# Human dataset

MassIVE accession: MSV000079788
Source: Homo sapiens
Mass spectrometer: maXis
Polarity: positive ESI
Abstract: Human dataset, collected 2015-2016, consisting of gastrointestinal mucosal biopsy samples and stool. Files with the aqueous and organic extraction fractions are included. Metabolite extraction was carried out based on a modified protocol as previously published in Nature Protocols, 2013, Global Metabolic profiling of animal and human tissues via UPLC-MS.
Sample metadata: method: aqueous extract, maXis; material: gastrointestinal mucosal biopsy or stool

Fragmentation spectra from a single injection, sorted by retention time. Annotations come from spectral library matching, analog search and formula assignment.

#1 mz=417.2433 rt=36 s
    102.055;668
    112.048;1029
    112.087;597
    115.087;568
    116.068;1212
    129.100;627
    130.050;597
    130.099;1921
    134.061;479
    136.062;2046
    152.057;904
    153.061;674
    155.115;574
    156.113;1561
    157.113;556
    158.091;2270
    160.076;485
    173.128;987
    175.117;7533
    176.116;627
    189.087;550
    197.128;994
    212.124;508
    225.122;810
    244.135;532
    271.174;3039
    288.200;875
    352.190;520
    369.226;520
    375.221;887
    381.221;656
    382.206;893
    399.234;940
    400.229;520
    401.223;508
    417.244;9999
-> Likely formula C17H32N6O6 ([M+H]+, ion C17H33N6O6+). Likely class: Polypeptides.
Fragment ions: 102.055: C4H8NO2+; 115.087: C5H11N2O+; 136.062: C7H8N2O+•; 156.113: C7H14N3O+; 158.091: C6H12N3O2+; 173.128: C8H17N2O2+; 175.117: C6H15N4O2+; 197.128: C10H17N2O2+; 212.124: C6H18N3O5+; 225.122: C11H17N2O3+ (loss of C6H16N4O3); 271.174: C12H23N4O3+ (loss of C5H10N2O3); 288.200: C12H26N5O3+ (loss of C5H7NO3); 375.221: C16H31N4O6+ (loss of CH2N2); 381.221: C17H29N6O4+ (loss of 2 H2O); 382.206: C17H28N5O5+ (loss of H2O + NH3); 399.234: C17H31N6O5+ (loss of H2O); 417.244: precursor

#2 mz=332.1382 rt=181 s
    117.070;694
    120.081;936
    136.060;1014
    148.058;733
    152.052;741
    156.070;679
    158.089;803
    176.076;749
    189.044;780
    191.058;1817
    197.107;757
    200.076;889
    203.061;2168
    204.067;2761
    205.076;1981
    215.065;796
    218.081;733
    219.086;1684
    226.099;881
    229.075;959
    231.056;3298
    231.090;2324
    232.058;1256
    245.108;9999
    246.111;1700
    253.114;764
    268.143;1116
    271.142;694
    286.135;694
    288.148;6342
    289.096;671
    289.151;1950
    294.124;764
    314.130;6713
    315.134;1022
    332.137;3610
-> Likely formula C17H18FN3O3 ([M+H]+, ion C17H19FN3O3+). Likely class: Quinolines and derivatives.
Fragment ions: 189.044: C10H6FN2O+ (loss of C7H13NO2); 203.061: C11H8FN2O+ (loss of C6H11NO2); 218.081: C12H12NO3+ (loss of C5H7FN2); 219.086: C12H13NO3+•; 231.056: C12H8FN2O2+ (loss of C5H11NO); 231.090: C16H11N2+ (loss of CH8FNO3); 271.142: C16H19N2O2+ (loss of CFNO); 286.135: C16H17FN3O+ (loss of CH2O2); 288.148: C16H19FN3O+ (loss of CO2); 289.096: C15H14FN2O3+ (loss of C2H5N); 314.130: C17H17FN3O2+ (loss of H2O); 332.137: precursor

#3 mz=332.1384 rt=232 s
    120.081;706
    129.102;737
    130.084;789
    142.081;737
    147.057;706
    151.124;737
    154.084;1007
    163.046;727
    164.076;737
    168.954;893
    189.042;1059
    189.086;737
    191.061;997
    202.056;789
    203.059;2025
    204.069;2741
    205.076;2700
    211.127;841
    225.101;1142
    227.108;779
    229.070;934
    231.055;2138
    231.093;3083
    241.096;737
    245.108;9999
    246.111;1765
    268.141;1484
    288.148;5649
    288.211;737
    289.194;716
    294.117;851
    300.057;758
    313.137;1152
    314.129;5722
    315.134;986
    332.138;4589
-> Likely formula C17H18FN3O3 ([M+H]+, ion C17H19FN3O3+). Likely class: Quinolines and derivatives.
Fragment ions: 130.084: C6H12NO2+; 147.057: C5H8FN2O2+ (loss of C12H11NO); 154.084: C8H12NO2+ (loss of C9H7FN2O); 189.042: C10H7NO3+•; 191.061: C10H8FN2O+ (loss of C7H11NO2); 204.069: C11H9FN2O+•; 227.108: C12H16FO3+ (loss of C5H3N3); 231.055: C12H8FN2O2+ (loss of C5H11NO); 231.093: C13H12FN2O+ (loss of C4H7NO2); 245.108: C14H14FN2O+ (loss of C3H5NO2); 268.141: C16H18N3O+ (loss of CHFO2); 288.148: C16H19FN3O+ (loss of CO2); 314.129: C17H17FN3O2+ (loss of H2O); 332.138: precursor

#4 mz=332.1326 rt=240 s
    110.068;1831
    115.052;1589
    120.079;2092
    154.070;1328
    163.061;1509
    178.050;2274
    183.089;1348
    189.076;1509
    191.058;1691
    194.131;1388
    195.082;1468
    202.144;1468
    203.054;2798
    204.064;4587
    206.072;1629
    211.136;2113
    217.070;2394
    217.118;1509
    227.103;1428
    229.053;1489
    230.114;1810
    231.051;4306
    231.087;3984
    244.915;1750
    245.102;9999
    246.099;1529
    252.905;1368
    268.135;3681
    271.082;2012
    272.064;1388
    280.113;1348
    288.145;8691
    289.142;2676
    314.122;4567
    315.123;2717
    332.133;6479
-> Precursor ion composition C14H22NO8+; no structure assigned.
Fragment ions: 115.052: C9H7+; 154.070: C4H12NO5+ (loss of C10H10O3); 163.061: C9H9NO2+•; 178.050: C9H8NO3+ (loss of C5H14O5); 183.089: C9H13NO3+•; 189.076: C11H11NO2+•; 202.144: C10H20NO3+ (loss of C4H2O5); 203.054: C8H11O6+ (loss of C6H11NO2); 204.064: C11H10NO3+ (loss of C3H12O5); 217.070: C9H13O6+ (loss of C5H9NO2); 231.051: C12H9NO4+•; 231.087: C13H13NO3+•; 245.102: C11H17O6+ (loss of C3H5NO2); 271.082: C12H15O7+ (loss of C2H7NO); 288.145: C13H22NO6+ (loss of CO2); 314.122: C14H20NO7+ (loss of H2O); 332.133: precursor

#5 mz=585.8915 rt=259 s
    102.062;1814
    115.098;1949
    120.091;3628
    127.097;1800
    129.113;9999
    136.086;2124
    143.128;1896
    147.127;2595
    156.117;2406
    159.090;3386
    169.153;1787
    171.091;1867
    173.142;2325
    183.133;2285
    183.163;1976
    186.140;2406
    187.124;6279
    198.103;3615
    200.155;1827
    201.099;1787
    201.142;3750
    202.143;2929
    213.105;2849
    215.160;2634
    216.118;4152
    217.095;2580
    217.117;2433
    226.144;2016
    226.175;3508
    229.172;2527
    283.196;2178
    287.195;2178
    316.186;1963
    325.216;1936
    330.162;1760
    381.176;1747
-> Not annotated.

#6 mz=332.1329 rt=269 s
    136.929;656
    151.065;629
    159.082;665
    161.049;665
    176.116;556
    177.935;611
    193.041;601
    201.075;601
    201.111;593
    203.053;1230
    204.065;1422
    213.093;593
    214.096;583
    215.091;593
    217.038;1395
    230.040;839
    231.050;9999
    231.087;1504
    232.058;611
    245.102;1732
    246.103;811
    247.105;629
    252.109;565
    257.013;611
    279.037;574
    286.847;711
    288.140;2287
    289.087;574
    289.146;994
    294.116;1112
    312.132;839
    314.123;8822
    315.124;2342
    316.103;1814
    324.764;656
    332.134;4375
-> C14H22NO8+ fits the precursor and fragments; [M+H]+ of C14H21NO8. Structure not assigned.
Fragment ions: 201.075: C9H13O5+ (loss of C5H9NO3); 201.111: C10H17O4+ (loss of C4H5NO4); 203.053: C8H11O6+ (loss of C6H11NO2); 204.065: C11H10NO3+ (loss of C3H12O5); 215.091: C10H15O5+ (loss of C4H7NO3); 231.050: C9H11O7+ (loss of C5H11NO); 231.087: C13H13NO3+•; 232.058: C12H10NO4+ (loss of C2H12O4); 288.140: C13H22NO6+ (loss of CO2); 294.116: C11H20NO8+ (loss of C3H2); 314.123: C14H20NO7+ (loss of H2O); 316.103: C13H18NO8+ (loss of CH4); 332.134: precursor

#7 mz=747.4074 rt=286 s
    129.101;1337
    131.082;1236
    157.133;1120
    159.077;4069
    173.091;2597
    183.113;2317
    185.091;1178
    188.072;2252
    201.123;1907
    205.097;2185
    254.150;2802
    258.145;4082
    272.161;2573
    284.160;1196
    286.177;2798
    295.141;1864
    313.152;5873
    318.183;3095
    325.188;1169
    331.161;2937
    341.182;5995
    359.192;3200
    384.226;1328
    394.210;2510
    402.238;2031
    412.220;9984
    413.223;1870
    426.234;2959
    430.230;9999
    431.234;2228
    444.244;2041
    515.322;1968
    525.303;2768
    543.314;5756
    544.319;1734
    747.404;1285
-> Likely formula C35H54N8O10 ([M+H]+, ion C35H55N8O10+).
Fragment ions: 131.082: C5H11N2O2+; 157.133: C8H17N2O+; 159.077: C9H9N3+•; 173.091: C7H13N2O3+; 185.091: C8H13N2O3+; 201.123: C9H17N2O3+; 205.097: C11H13N2O2+; 318.183: C22H24NO+; 384.226: C22H30N3O3+; 394.210: C23H28N3O3+; 747.404: precursor

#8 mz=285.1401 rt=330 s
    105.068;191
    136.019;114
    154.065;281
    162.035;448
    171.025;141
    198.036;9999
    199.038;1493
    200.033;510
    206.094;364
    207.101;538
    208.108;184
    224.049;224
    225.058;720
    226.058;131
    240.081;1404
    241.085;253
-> Promethazine, CC(CN1c2ccccc2Sc2ccccc21)N(C)C; C17H20N2S, [M+H]+. No standard was run. Likely class: Benzothiazines.
Ranked candidates for C17H20N2S [M+H]+: Promethazine, CC(CN1c2ccccc2Sc2ccccc21)N(C)C (0.94); other (0.06)
Fragment ions: 198.036: C12H8NS+ (loss of C5H13N); 240.081: C15H14NS+ (loss of C2H7N)

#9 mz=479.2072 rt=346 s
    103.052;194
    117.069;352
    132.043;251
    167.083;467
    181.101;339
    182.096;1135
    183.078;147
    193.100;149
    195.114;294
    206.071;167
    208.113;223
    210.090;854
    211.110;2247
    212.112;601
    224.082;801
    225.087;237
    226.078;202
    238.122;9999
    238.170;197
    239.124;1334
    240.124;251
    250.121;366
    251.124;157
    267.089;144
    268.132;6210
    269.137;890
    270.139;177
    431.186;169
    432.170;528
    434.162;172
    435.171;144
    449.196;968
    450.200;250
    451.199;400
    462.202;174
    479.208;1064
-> Likely formula C28H31ClN2O3 ([M+H]+, ion C28H32ClN2O3+). Likely class: Benzene and substituted derivatives.
Fragment ions: 182.096: C13H12N+; 210.090: C14H12NO+; 211.110: C15H15O+; 224.082: C12H15ClNO+; 238.122: C16H16NO+; 268.132: C17H18NO2+; 432.170: C27H27ClNO2+ (loss of CH5NO); 449.196: C27H30ClN2O2+ (loss of CH2O); 479.208: precursor

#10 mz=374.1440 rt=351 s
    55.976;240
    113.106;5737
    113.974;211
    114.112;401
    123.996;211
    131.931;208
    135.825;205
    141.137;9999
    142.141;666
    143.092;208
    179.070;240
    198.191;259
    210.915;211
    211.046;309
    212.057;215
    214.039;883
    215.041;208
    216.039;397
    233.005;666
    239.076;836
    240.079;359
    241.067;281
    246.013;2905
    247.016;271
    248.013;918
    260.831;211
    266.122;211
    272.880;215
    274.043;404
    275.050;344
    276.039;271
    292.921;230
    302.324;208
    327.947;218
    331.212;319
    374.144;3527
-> [M+H]+, C20H24ClN3S, CN1CCN(CCCN2c3ccccc3Sc3ccc(Cl)cc32)CC1, prochlorperazine [level 2] Regioisomers cannot be ruled out by MS2.
Fragment ions: 113.106: C6H13N2+; 141.137: C8H17N2+; 214.039: C13H9ClN+ (loss of C7H16N2S); 246.013: C13H9ClNS+ (loss of C7H16N2); 274.043: C15H13ClNS+ (loss of C5H12N2); 374.144: precursor

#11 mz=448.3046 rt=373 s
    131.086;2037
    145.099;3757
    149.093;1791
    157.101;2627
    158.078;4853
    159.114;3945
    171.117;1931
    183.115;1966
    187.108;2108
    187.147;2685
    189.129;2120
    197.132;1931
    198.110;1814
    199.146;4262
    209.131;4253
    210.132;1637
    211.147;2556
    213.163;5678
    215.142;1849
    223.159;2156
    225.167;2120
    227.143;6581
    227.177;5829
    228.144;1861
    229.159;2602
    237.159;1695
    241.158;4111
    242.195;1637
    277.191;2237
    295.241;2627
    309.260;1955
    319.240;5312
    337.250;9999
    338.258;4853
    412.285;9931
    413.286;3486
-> Composition C26H42NO5+; not identified further. Likely class: Steroids and steroid derivatives.
Fragment ions: 131.086: C10H11+; 145.099: C11H13+; 157.101: C12H13+; 171.117: C13H15+; 183.115: C14H15+; 187.147: C14H19+; 197.132: C15H17+; 199.146: C15H19+; 209.131: C16H17+; 211.147: C16H19+; 213.163: C16H21+; 215.142: C15H19O+; 227.143: C16H19O+; 227.177: C17H23+; 229.159: C16H21O+; 241.158: C17H21O+; 295.241: C22H31+ (loss of C4H11NO5); 319.240: C24H31+ (loss of C2H11NO5); 337.250: C24H33O+ (loss of C2H9NO4); 338.258: C24H34O+•; 412.285: C26H38NO3+ (loss of 2 H2O)

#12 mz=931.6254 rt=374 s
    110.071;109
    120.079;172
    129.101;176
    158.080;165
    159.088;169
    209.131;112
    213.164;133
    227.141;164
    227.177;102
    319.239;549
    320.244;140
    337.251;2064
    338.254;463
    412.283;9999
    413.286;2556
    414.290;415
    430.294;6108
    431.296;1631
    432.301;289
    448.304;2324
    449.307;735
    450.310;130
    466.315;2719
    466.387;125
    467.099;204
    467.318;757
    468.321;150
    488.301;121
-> Composition C52H87N2O12+; not identified further. Likely class: Steroids and steroid derivatives.
Ranked candidates for C26H43NO6 [2M+H]+: glycocholic acid, CC(CCC(=O)NCC(=O)O)C1CCC2C3C(O)CC4CC(O)CCC4(C)C3CC(O)C12C (0.30); other (0.70)
Fragment ions: 319.239: C24H31+; 337.251: C24H33O+; 412.283: C26H38NO3+; 430.294: C26H40NO4+; 448.304: C26H42NO5+; 466.315: C26H44NO6+

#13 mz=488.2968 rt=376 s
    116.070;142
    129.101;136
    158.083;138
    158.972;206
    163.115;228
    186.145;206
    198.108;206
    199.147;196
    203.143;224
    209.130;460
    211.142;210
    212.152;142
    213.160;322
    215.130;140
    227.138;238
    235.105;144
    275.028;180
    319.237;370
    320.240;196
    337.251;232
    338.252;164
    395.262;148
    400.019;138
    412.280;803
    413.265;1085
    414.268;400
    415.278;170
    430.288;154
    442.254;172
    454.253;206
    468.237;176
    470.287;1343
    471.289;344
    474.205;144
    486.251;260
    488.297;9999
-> [M+Na]+ of C26H43NO6: glycocholic acid, CC(CCC(=O)NCC(=O)O)C1CCC2C3C(O)CC4CC(O)CCC4(C)C3CC(O)C12C, or an isomer much like it. Likely class: Steroids and steroid derivatives.
Ranked candidates for C26H43NO6 [M+Na]+: glycocholic acid, CC(CCC(=O)NCC(=O)O)C1CCC2C3C(O)CC4CC(O)CCC4(C)C3CC(O)C12C (0.30); CC(CCC(=O)NCC(=O)O)C1CCC2C3(O)CCC4CC(O)CCC4(C)C3CC(O)C12C (0.08); glycohyocholic acid, CC(CCC(=O)NCC(=O)O)C1CCC2C3C(O)C(O)C4CC(O)CCC4(C)C3CCC12C (0.05); CC(CCC(=O)NCC(=O)O)C1CCC2C3CC(O)C4CC(O)CCC4(C)C3CC(O)C12C (0.04); other (0.53)
Fragment ions: 116.070: C5H10NO2+; 198.108: C8H17NNaO3+; 199.147: C15H19+; 203.143: C14H19O+; 215.130: C14H17NO+•; 227.138: C14H20NaO+; 320.240: C16H34NO5+ (loss of C10H9NaO); 337.251: C24H33O+ (loss of C2H10NNaO5); 338.252: C16H36NO6+ (loss of C10H7Na); 413.265: C24H38NaO4+ (loss of C2H5NO2); 415.278: C24H40NaO4+ (loss of C2H3NO2); 430.288: C24H41NNaO4+ (loss of C2H2O2); 442.254: C24H37NNaO5+ (loss of C2H6O); 470.287: C26H41NNaO5+ (loss of H2O); 488.297: precursor

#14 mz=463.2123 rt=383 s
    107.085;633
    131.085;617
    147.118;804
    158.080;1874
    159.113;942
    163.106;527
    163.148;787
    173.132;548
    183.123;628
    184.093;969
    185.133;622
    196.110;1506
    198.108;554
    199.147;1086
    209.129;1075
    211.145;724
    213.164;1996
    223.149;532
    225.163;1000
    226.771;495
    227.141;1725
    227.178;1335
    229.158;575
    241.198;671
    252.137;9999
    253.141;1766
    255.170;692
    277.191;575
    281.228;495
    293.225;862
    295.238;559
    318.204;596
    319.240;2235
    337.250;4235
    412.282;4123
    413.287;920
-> desmethyl loperamide, CNC(=O)C(CCN1CCC(O)(c2ccc(Cl)cc2)CC1)(c1ccccc1)c1ccccc1; C28H31ClN2O2, [M+H]+. No standard was run. Likely class: Benzene and substituted derivatives.
Ranked candidates for C28H31ClN2O2 [M+H]+: desmethyl loperamide, CNC(=O)C(CCN1CCC(O)(c2ccc(Cl)cc2)CC1)(c1ccccc1)c1ccccc1 (0.92); other (0.08)
Fragment ions: 107.085: C8H11+; 131.085: C10H11+; 163.148: C12H19+; 173.132: C13H17+; 185.133: C14H17+; 199.147: C15H19+; 213.164: C16H21+; 225.163: C17H21+; 227.141: C16H19O+; 227.178: C17H23+; 229.158: C16H21O+; 252.137: C17H18NO+; 293.225: C22H29+ (loss of C6H3ClN2O2); 319.240: C24H31+ (loss of C4HClN2O2)

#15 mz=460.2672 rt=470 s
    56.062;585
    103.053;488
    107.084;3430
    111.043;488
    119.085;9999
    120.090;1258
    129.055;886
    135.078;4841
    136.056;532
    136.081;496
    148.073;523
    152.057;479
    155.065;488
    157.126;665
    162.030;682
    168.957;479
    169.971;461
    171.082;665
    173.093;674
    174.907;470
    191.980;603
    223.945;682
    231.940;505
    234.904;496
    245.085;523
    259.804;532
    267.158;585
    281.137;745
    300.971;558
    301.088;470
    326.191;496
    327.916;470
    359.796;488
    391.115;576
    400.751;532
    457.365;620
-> Composition C26H38NO6+; not identified further.
Fragment ions: 103.053: C8H7+; 107.084: C8H11+; 111.043: C6H7O2+; 119.085: C9H11+; 267.158: C15H23O4+ (loss of C11H15NO2); 281.137: C15H21O5+ (loss of C11H17NO); 326.191: C24H24N+ (loss of C2H14O6)

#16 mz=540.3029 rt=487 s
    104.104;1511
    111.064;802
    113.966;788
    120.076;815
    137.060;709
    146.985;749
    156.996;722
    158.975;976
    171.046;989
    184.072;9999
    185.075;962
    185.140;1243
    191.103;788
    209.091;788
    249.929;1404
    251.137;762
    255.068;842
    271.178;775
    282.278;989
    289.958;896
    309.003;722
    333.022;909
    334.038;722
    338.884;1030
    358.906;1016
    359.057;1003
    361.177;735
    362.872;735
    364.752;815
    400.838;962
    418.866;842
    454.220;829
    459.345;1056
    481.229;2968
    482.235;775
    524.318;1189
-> Composition C26H48NNaO7P+; not identified further. Likely class: Glycerophospholipids. This ion alone may not settle the call.
Fragment ions: 137.060: C8H9O2+; 191.103: C10H16NaO2+; 282.278: C18H36NO+; 361.177: C17H30O6P+ (loss of C9H18NNaO); 481.229: C23H39NaO7P+ (loss of C3H9N)

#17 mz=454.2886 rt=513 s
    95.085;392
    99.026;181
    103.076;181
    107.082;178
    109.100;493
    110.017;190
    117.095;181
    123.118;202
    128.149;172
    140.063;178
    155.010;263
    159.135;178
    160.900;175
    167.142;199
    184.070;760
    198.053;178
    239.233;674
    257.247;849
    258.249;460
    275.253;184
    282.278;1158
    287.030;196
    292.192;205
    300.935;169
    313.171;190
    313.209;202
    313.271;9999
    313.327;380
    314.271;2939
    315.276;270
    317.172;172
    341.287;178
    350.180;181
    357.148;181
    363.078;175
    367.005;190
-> Composition C21H45NO7P+; not identified further. Likely class: Glycerophospholipids.
Fragment ions: 109.100: C8H13+; 257.247: C16H33O2+ (loss of C5H12NO5P); 282.278: C18H36NO+ (loss of C3H9O6P); 313.271: C19H37O3+ (loss of C2H8NO4P)

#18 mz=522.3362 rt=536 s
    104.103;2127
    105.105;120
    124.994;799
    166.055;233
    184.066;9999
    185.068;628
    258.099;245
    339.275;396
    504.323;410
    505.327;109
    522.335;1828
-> Not annotated.

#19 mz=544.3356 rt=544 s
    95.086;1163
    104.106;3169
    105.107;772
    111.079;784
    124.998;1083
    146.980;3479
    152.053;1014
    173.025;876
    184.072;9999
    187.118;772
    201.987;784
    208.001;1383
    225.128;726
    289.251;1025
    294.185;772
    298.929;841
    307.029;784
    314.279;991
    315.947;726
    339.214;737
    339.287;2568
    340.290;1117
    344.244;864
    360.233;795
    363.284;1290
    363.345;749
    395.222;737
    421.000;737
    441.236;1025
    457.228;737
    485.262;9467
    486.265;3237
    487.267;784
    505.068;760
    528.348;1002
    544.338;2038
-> Composition C26H52NNaO7P+; not identified further. Likely class: Glycerophospholipids.
Fragment ions: 104.106: C5H14NO+; 111.079: C7H11O+; 146.980: C2H5NaO4P+; 201.987: C4H6NNaO5P+; 289.251: C20H33O+; 294.185: C20H24NO+; 314.279: C20H37NNa+; 363.284: C21H40NaO3+ (loss of C5H12NO4P); 441.236: C21H39NaO6P+ (loss of C5H13NO); 457.228: C21H39NaO7P+ (loss of C5H13N); 485.262: C23H43NaO7P+ (loss of C3H9N); 544.338: precursor

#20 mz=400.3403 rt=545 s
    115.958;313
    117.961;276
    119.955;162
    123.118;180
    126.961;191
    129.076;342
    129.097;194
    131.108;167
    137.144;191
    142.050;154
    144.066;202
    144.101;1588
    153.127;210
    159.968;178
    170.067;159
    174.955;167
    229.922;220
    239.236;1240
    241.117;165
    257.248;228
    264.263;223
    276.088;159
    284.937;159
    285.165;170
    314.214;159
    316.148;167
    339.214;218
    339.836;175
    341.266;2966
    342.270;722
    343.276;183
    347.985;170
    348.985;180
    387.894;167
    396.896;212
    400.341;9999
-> Composition C23H46NO4+; not identified further. Likely class: Fatty Acyls.
Fragment ions: 142.050: C6H8NO3+; 144.066: C6H10NO3+; 144.101: C7H14NO2+; 153.127: C10H17O+; 239.236: C16H31O+ (loss of C7H15NO3); 341.266: C20H37O4+ (loss of C3H9N); 400.341: precursor

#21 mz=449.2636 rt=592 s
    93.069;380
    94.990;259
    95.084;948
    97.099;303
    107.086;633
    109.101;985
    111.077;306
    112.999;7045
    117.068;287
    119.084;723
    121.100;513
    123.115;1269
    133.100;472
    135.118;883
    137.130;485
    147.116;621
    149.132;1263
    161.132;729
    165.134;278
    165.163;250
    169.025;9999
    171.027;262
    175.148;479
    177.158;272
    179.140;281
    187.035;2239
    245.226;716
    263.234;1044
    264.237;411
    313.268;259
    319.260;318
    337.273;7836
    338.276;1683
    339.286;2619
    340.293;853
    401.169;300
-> Likely formula C22H41O7P ([M+H]+, ion C22H42O7P+). Likely class: Glycerophospholipids.
Ranked candidates for C22H41O7P [M+H]+: CCCCCC=CCC=CCCCCCCCC(=O)OCC(O)COP(=O)(O)OC (0.44); CCCCCC=CCC=CCCCCCCCC(=O)OC(CO)COP(=O)(O)OC (in silico) (0.05); other (0.51)
Fragment ions: 95.084: C7H11+; 107.086: C8H11+; 109.101: C8H13+; 112.999: CH6O4P+; 119.084: C9H11+; 121.100: C9H13+; 123.115: C9H15+; 133.100: C10H13+; 137.130: C10H17+; 147.116: C11H15+; 149.132: C11H17+; 161.132: C12H17+; 169.025: C4H10O5P+; 175.148: C13H19+; 187.035: C4H12O6P+; 245.226: C18H29+; 263.234: C18H31O+ (loss of C4H11O6P); 337.273: C21H37O3+ (loss of CH5O4P); 339.286: C21H39O3+ (loss of CH3O4P)
